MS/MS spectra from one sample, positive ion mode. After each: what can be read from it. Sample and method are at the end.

{"spectrum": "F1", "precursor": 175.1088, "precursor_charge": "1+", "mz": [72.081, 76.021, 55.054], "intensity": [100, 17, 13], "ion": ["C4H10N+", "", "C4H7+"]}
ID: Ion C7H15N2O3+, likely [M+H]+ of C7H14N2O3; structure open. Likely class: Carboxylic acids and derivatives. Estimated probability 0.95. Eluted at 126 s.
Possible structures for C7H14N2O3 [M+H]+ (probability): Gly-Val, CC(C)C(NC(=O)CN)C(=O)O: 0.06; val-gly, CC(C)C(N)C(=O)NCC(=O)O: 0.04; other: 0.90

{"spectrum": "F2", "precursor": 248.1498, "precursor_charge": "1+", "mz": [85.028, 248.149, 60.081, 103.038, 189.077, 87.044, 86.029, 145.049, 94.063, 57.032], "intensity": [100, 17, 14, 12, 9, 7, 5, 5, 4, 4], "ion": ["C4H5O2+", "C11H22NO5+ precursor", "C3H10N+", "C4H7O3+", "", "C4H7O2+", "", "C6H9O4+", "", ""]}
ID: [M+H]+ of CAR 4:0;O, C11H21NO5 (rule-based lipid annotation). Eluted at 134 s.

{"spectrum": "F3", "precursor": 206.0487, "precursor_charge": "1+", "mz": [142.031, 84.045, 56.050, 85.028, 102.037, 206.051, 83.010, 102.054, 122.027, 98.990, 61.010, 76.021, 114.036, 81.052, 55.019, 108.039, 144.026, 99.996, 96.043, 170.010, 188.052, 80.050], "intensity": [100, 52, 40, 39, 27, 26, 24, 23, 22, 22, 20, 17, 16, 16, 16, 14, 14, 14, 13, 13, 13, 12], "ion": ["C6H8NOS+", "C4H6NO+", "C3H6N+", "C4H5O2+", "C4H8NS+", "", "", "C4H8NO2+", "C3H8NO2S+", "C4H3OS+", "C2H5S+", "C2H6NS+", "", "", "C3H3O+", "", "", "", "C5H6NO+", "", "", "C5H6N+"]}
ID: Ion C7H12NO4S+, likely [M+H]+ of C7H11NO4S; structure open. Estimated probability 0.71. Eluted at 143 s.
Possible structures for C7H11NO4S [M+H]+ (probability): Dacisteine, CC(=O)NC(CSC(C)=O)C(=O)O: 0.28; 1,4-thiazepane-3,5-dicarboxylic acid, O=C(O)C1CCSCC(C(=O)O)N1: 0.04; other: 0.68

{"spectrum": "F4", "precursor": 189.1237, "precursor_charge": "1+", "mz": [72.080, 130.049, 85.029, 118.085, 189.122, 84.044, 100.022, 88.038, 143.115, 125.102, 146.027, 102.055, 70.065, 164.062, 55.055, 131.052, 65.964, 84.016, 147.976, 76.037, 74.056, 144.127], "intensity": [100, 42, 39, 23, 16, 14, 14, 13, 12, 11, 11, 11, 9, 8, 8, 8, 6, 6, 6, 6, 5, 5], "ion": ["C4H10N+", "C5H8NO3+", "", "C5H12NO2+", "C8H17N2O3+ precursor", "C4H6NO+", "", "", "", "", "", "C4H8NO2+", "C4H8N+", "", "C4H7+", "", "", "", "", "", "", ""]}
ID: Ion C8H17N2O3+, likely [M+H]+ of C8H16N2O3; structure open. Likely class: Carboxylic acids and derivatives. Estimated probability 0.94. Eluted at 147 s.
Possible structures for C8H16N2O3 [M+H]+ (probability): Ala-Val, CC(N)C(=O)NC(C(=O)O)C(C)C: 0.17; other: 0.83

{"spectrum": "F5", "precursor": 136.0759, "precursor_charge": "1+", "mz": [91.054, 119.049, 136.075, 92.058, 107.050], "intensity": [100, 22, 17, 6, 4], "ion": ["C7H7+", "C8H7O+", "C8H10NO+ precursor", "", "C7H7O+"]}
ID: Composition C8H10NO+; not identified further. May be an in-source fragment. Estimated probability 1.00. Eluted at 149 s.

{"spectrum": "F6", "precursor": 86.0965, "precursor_charge": "1+", "mz": [57.057, 69.070, 86.097, 56.049, 58.064, 70.072], "intensity": [100, 92, 67, 26, 18, 7], "ion": ["", "C5H9+", "C5H12N+ precursor", "C3H6N+", "C3H8N+", ""]}
ID: Composition C5H12N+; not identified further. Estimated probability 0.95. Eluted at 150 s.

{"spectrum": "F7", "precursor": 147.0441, "precursor_charge": "1+", "mz": [119.049, 91.054, 147.045, 103.058, 120.051, 56.050, 84.043, 65.038, 84.077, 55.014, 86.061, 92.056], "intensity": [100, 42, 14, 12, 12, 11, 9, 9, 8, 7, 5, 4], "ion": ["C8H7O+", "C7H7+", "C9H7O2+ precursor", "", "", "", "", "C5H5+", "", "", "", ""]}
ID: Composition C9H7O2+; not identified further. May be an in-source fragment. Estimated probability 1.00. Eluted at 151 s.

{"spectrum": "F8", "precursor": 119.0489, "precursor_charge": "1+", "mz": [91.055, 95.049, 77.038, 92.059, 65.038, 119.049, 80.050, 103.053, 93.067, 94.075], "intensity": [100, 70, 62, 26, 18, 12, 11, 6, 5, 4], "ion": ["C7H7+", "", "C6H5+", "", "C5H5+", "C8H7O+ precursor", "", "", "", ""]}
ID: Composition C8H7O+; not identified further. May be an in-source fragment. Estimated probability 0.91. Eluted at 151 s.

{"spectrum": "F9", "precursor": 176.0381, "precursor_charge": "1+", "mz": [84.045, 130.032, 86.006, 176.036, 72.045, 86.989, 112.020, 131.017, 58.996, 132.013, 131.032, 76.019, 87.009, 73.046, 114.041, 104.013, 78.016, 148.042, 134.009, 116.010], "intensity": [100, 43, 32, 32, 28, 21, 20, 15, 15, 11, 11, 10, 8, 7, 6, 6, 5, 4, 4, 4], "ion": ["C4H6NO+", "C5H8NOS+", "C3H4NS+", "C6H10NO3S+ precursor", "C3H6NO+", "C3H3OS+", "", "C5H7O2S+", "", "", "", "", "", "", "", "", "", "C5H10NO2S+", "", ""]}
ID: Composition C6H10NO3S+; not identified further. Likely class: Carboxylic acids and derivatives. Estimated probability 1.00. Eluted at 182 s.
Possible structures for C6H9NO3S [M+H]+ (probability): 2-acetyl-1,3-thiazolidine-4-carboxylic acid, CC(=O)C1NC(C(=O)O)CS1: 0.26; O=CCC1NC(C(=O)O)CS1 (in silico): 0.05; O=CC=CNC(CS)C(=O)O (in silico): 0.03; other: 0.66

{"spectrum": "F10", "precursor": 249.0543, "precursor_charge": "1+", "mz": [203.049, 100.021, 146.027, 116.016, 88.038, 162.025, 146.983, 144.011, 204.050, 158.028, 58.996, 186.019, 118.085, 76.040, 136.926, 63.006, 76.022, 86.989, 84.042, 177.005, 148.023, 102.016], "intensity": [100, 74, 63, 34, 22, 15, 13, 13, 13, 10, 10, 10, 9, 9, 7, 5, 5, 5, 5, 4, 4, 4], "ion": ["C7H11N2O3S+", "C4H6NS+", "C5H8NO2S+", "C4H6NOS+", "", "", "", "C5H6NO2S+", "", "", "", "", "", "", "", "", "C2H6NS+", "C3H3OS+", "", "", "C4H6NO5+", ""]}
ID: Ion C8H13N2O5S+, likely [M+H]+ of C8H12N2O5S; structure open. Likely class: Carboxylic acids and derivatives. Estimated probability 0.96. Eluted at 233 s.
Possible structures for C8H12N2O5S [M+H]+ (probability): CC1(C(=O)O)NC(C(=O)NCC(=O)O)CS1 (in silico): 0.17; O=C(O)CNC(=O)C1CSCC(C(=O)O)N1 (in silico): 0.03; other: 0.80

{"spectrum": "F11", "precursor": 189.1237, "precursor_charge": "1+", "mz": [189.122, 86.096, 132.013, 146.031, 88.098], "intensity": [100, 31, 3, 3, 2], "ion": ["C8H17N2O3+ precursor", "C5H12N+", "", "", ""]}
ID: Ion C8H17N2O3+, likely [M+H]+ of C8H16N2O3; structure open. Likely class: Carboxylic acids and derivatives. Estimated probability 0.94. Eluted at 251 s.
Possible structures for C8H16N2O3 [M+H]+ (probability): CCCNC(C)C(=O)NCC(=O)O (in silico): 0.09; Gly-Leu, CC(C)CC(NC(=O)CN)C(=O)O: 0.07; Gly-Ile, CCC(C)C(NC(=O)CN)C(=O)O: 0.04; other: 0.80

{"spectrum": "F12", "precursor": 153.0661, "precursor_charge": "1+", "mz": [136.039, 153.067, 137.041, 92.050, 122.022, 108.046, 110.056, 136.012], "intensity": [100, 33, 15, 14, 10, 5, 4, 4], "ion": ["C7H6NO2+", "C7H9N2O2+ precursor", "", "C6H6N+", "", "", "", ""]}
ID: Level 2: C7H8N2O2 | [M+H]+ | O=c1ccn(C)cc1C(=N)O. Class: Organoheterocyclic compounds / Pyridines and derivatives. Eluted at 261 s.

{"spectrum": "F13", "precursor": 166.0863, "precursor_charge": "1+", "mz": [120.081, 121.082, 103.054, 107.047], "intensity": [100, 13, 12, 4], "ion": ["C8H10N+", "", "C8H7+", ""]}
ID: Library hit: Phenylalanine; C9H11NO2; [M+H]+; NC(Cc1ccccc1)C(=O)O. Class: Organic acids and derivatives / Carboxylic acids and derivatives. Eluted at 336 s.

{"spectrum": "F14", "precursor": 131.0490, "precursor_charge": "1+", "mz": [131.050, 103.053, 86.094, 77.038, 88.023, 104.056, 86.016, 71.049], "intensity": [100, 46, 12, 7, 5, 5, 4, 4], "ion": ["C9H7O+ precursor", "C8H7+", "", "C6H5+", "", "", "", ""]}
ID: Composition C9H7O+; not identified further. Estimated probability 1.00. Eluted at 339 s.
Possible structures for C9H8O2 [M+H-H2O]+ (probability): Cinnamic acid, O=C(O)C=Cc1ccccc1: 0.30; other: 0.70

{"spectrum": "F15", "precursor": 279.1023, "precursor_charge": "1+", "mz": [104.052, 150.058, 133.032, 84.045, 56.047, 130.048, 105.054, 168.063, 61.009, 218.043, 216.068, 262.072, 121.083, 106.047, 115.082, 53.037, 99.043], "intensity": [100, 49, 48, 41, 24, 20, 17, 14, 12, 11, 11, 6, 6, 6, 6, 4, 4], "ion": ["C4H10NS+", "C5H12NO2S+", "C5H9O2S+ (piece *C(CCSC)C(=O)O)", "C4H6NO+", "", "", "", "", "", "", "C9H14NO3S+", "", "", "", "", "", ""]}
ID: Neutral formula C10H18N2O5S ([M+H]+); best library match gamma-Glutamylmethionine, SMILES CSCCC(N=C(O)CCC(N)C(=O)O)C(=O)O. Belongs to Organic acids and derivatives > Carboxylic acids and derivatives. Eluted at 342 s.

{"spectrum": "F16", "precursor": 219.1348, "precursor_charge": "1+", "mz": [60.044, 86.096, 132.102, 173.127, 87.099, 87.055, 128.109], "intensity": [100, 61, 40, 15, 5, 5, 5], "ion": ["C2H6NO+", "C5H12N+", "C6H14NO2+", "C8H17N2O2+", "", "C3H7N2O+", ""]}
ID: [M+H]+, C9H18N2O4, CC(C)CC(NC(=O)C(N)CO)C(=O)O, Serylleucine [level 2] No standard was run, so an isomer is possible. Belongs to Organic acids and derivatives > Carboxylic acids and derivatives. Eluted at 364 s.

{"spectrum": "F17", "precursor": 488.2360, "precursor_charge": "1+", "mz": [129.102, 152.056, 136.063, 244.127, 226.118, 488.232, 84.081, 137.063, 70.065, 97.027, 306.048, 130.104, 355.160, 112.050, 153.055, 348.066, 337.147, 289.020, 116.070, 245.122, 374.174, 88.036], "intensity": [100, 70, 59, 49, 45, 24, 21, 17, 15, 15, 12, 11, 10, 10, 10, 10, 10, 9, 8, 8, 7, 7], "ion": ["C6H13N2O+", "C5H6N5O+", "C7H8N2O+•", "", "C10H16N3O3+", "C20H34N5O9+ precursor", "C5H10N+", "", "C4H8N+", "C3H3N3O+•", "", "", "C15H23N4O6+", "C4H6N3O+", "C8H9O3+", "", "", "", "C5H10NO2+", "", "", ""]}
ID: Ion C20H34N5O9+, likely [M+H]+ of C20H33N5O9; structure open. Likely class: Polypeptides. Estimated probability 0.93. Eluted at 365 s.
Possible structures for C20H33N5O9 [M+H]+ (probability): Ac-SDKP, CC(=O)NC(CO)C(=O)NC(CC(=O)O)C(=O)NC(CCCCN)C(=O)N1CCCC1C(=O)O: 0.50; NCCCCC(NC(=O)C(CC(=O)O)NC(=O)C(N)CCC(=O)O)C(=O)N1CCCC1C(=O)O (in silico): 0.06; other: 0.44

{"spectrum": "F18", "precursor": 166.0863, "precursor_charge": "1+", "mz": [120.081, 121.083, 103.052, 122.084], "intensity": [100, 12, 10, 4], "ion": ["C8H10N+", "", "", ""]}
ID: [M+H]+, C9H11NO2, c1(CC(N)C(=O)O)ccccc1, Phenylalanine [level 2]. Class: Carboxylic acids and derivatives. Eluted at 366 s.

{"spectrum": "F19", "precursor": 233.1500, "precursor_charge": "1+", "mz": [74.060, 72.081, 132.101, 134.084, 84.044, 86.096, 84.084, 56.049, 187.146, 70.062, 75.065, 84.058, 126.130, 130.087, 55.055], "intensity": [100, 81, 21, 18, 16, 14, 11, 7, 6, 6, 6, 5, 5, 5, 4], "ion": ["C3H8NO+", "C4H10N+", "C6H14NO2+", "", "C4H6NO+", "C5H12N+", "", "C3H6N+", "", "", "", "", "", "", "C4H7+"]}
ID: Ion C10H21N2O4+, likely [M+H]+ of C10H20N2O4; structure open. Likely class: Carboxylic acids and derivatives. Estimated probability 0.96. Eluted at 368 s.
Possible structures for C10H20N2O4 [M+H]+ (probability): Thr-Ile, CCC(C)C(NC(=O)C(N)C(C)O)C(=O)O: 0.30; Threonylleucine, CC(C)CC(NC(=O)C(N)C(C)O)C(=O)O: 0.07; other: 0.63

{"spectrum": "F20", "precursor": 449.2249, "precursor_charge": "1+", "mz": [126.054, 246.145, 200.137, 212.091, 204.088, 229.118, 187.105, 230.125, 127.059, 87.055, 129.100, 82.028, 84.043, 247.147, 166.087, 188.114, 248.143, 201.122, 132.102, 110.070, 99.023, 136.065], "intensity": [100, 34, 26, 26, 25, 23, 15, 12, 8, 8, 8, 8, 8, 7, 7, 7, 7, 5, 5, 5, 5, 5], "ion": ["C6H8NO2+", "C10H20N3O4+", "", "C10H14NO4+", "C11H12N2O2+•", "C10H17N2O4+", "", "", "", "C3H7N2O+", "", "C4H4NO+", "", "", "", "", "", "C9H17N2O3+", "C6H14NO2+", "C5H8N3+", "", ""]}
ID: Ion C18H33N4O9+, likely [M+H]+ of C18H32N4O9; structure open. Estimated probability 0.94. Eluted at 384 s.
Possible structures for C18H32N4O9 [M+H]+ (probability): CC(=O)NC1C(NC(=O)CC(N)C(=O)NC(CC(C)C)C(=O)O)OC(CO)C(O)C1O (in silico): 0.10; CCC(C)C(NC(=O)C(N)CC(=O)NC1OC(CO)C(O)C(O)C1NC(C)=O)C(=O)O (in silico): 0.03; other: 0.87

{"spectrum": "F21", "precursor": 436.2297, "precursor_charge": "1+", "mz": [126.054, 186.076, 204.086, 233.152, 138.055, 144.067, 74.059, 187.140, 132.102, 168.066, 60.044, 215.139, 127.053, 84.044, 185.095, 139.063, 206.096, 150.054, 58.063, 235.155, 244.086, 158.086], "intensity": [100, 81, 62, 54, 51, 50, 37, 28, 27, 23, 15, 11, 10, 10, 10, 9, 8, 8, 7, 6, 6, 6], "ion": ["C6H8NO2+", "C8H12NO4+", "C8H14NO5+", "C15H21O2+", "C7H8NO2+", "C9H8N2+•", "C3H8NO+", "", "C6H14NO2+", "C8H10NO3+", "C2H6NO+", "C10H19N2O3+", "C10H7+", "C4H6NO+", "C13H13O+", "", "C15H12N+", "C8H8NO2+", "", "", "", ""]}
ID: Ion C18H34N3O9+, likely [M+H]+ of C18H33N3O9; structure open. Likely class: Organooxygen compounds. Estimated probability 0.98. Eluted at 399 s.
Possible structures for C18H33N3O9 [M+H]+ (probability): CC(=O)NC1C(OC(C)C(N)C(=O)NC(CC(C)C)C(=O)O)OC(CO)C(O)C1O (in silico): 0.10; CCC(C)C(NC(=O)C(N)C(C)OC1OC(CO)C(O)C(O)C1NC(C)=O)C(=O)O (in silico): 0.06; other: 0.84

{"spectrum": "F22", "precursor": 463.3030, "precursor_charge": "1+", "mz": [232.155, 233.158, 85.028, 173.082, 60.080], "intensity": [100, 14, 11, 7, 6], "ion": ["C11H22NO4+", "", "C4H5O2+", "", "C3H10N+"]}
ID: Composition C22H43N2O8+; not identified further. Estimated probability 0.97. Eluted at 407 s.

{"spectrum": "F23", "precursor": 318.1667, "precursor_charge": "1+", "mz": [86.096, 189.122, 159.092, 130.049, 84.046], "intensity": [100, 17, 11, 7, 6], "ion": ["C5H12N+", "C8H17N2O3+", "C10H11N2+", "C5H8NO3+", ""]}
ID: Ion C13H24N3O6+, likely [M+H]+ of C13H23N3O6; structure open. Estimated probability 0.95. Eluted at 415 s.

{"spectrum": "F24", "precursor": 229.1558, "precursor_charge": "1+", "mz": [85.028, 70.065, 173.082, 60.080, 71.049, 71.067, 86.096, 229.156], "intensity": [100, 68, 10, 7, 5, 5, 5, 4], "ion": ["C4H5O2+", "C4H8N+", "", "C3H10N+", "C4H7O+", "", "C5H12N+", "C11H21N2O3+ precursor"]}
ID: Composition C11H21N2O3+; not identified further. Estimated probability 0.98. Eluted at 416 s.

{"spectrum": "F25", "precursor": 300.1929, "precursor_charge": "1+", "mz": [187.107, 102.090, 70.065, 86.097, 123.117, 62.058, 132.101, 184.155, 188.109, 183.147, 177.074, 124.117, 211.145, 300.195], "intensity": [100, 73, 51, 30, 25, 16, 7, 6, 6, 6, 5, 5, 4, 4], "ion": ["C8H15N2O3+", "", "C4H8N+", "C5H12N+", "C9H15+", "", "C6H14NO2+", "", "", "", "", "", "C11H19N2O2+", ""]}
ID: Ion C14H26N3O4+, likely [M+H]+ of C14H25N3O4; structure open. Estimated probability 0.96. Eluted at 423 s.
Possible structures for C14H25N3O4 [M+H]+ (probability): Ile-Pro-Ala, CCC(C)C(N)C(=O)N1CCCC1C(=O)NC(C)C(=O)O: 0.17; Leu-Pro-Ala, CC(C)CC(N)C(=O)N1CCCC1C(=O)NC(C)C(=O)O: 0.03; other: 0.80

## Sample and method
Sample origin: Homo sapiens
Instrument: 6545 Q-TOF LC/MS
Preparation in this study: 5 million A549 cells extracted with cold methanol/water, lyophilized, redissolved in acetonitrile/water; Agilent 1290 UHPLC with Poroshell 120 SB-C18 column, Agilent 6545 Q-TOF.
Strain: A549
Material: lung cancer cell lysate
Title: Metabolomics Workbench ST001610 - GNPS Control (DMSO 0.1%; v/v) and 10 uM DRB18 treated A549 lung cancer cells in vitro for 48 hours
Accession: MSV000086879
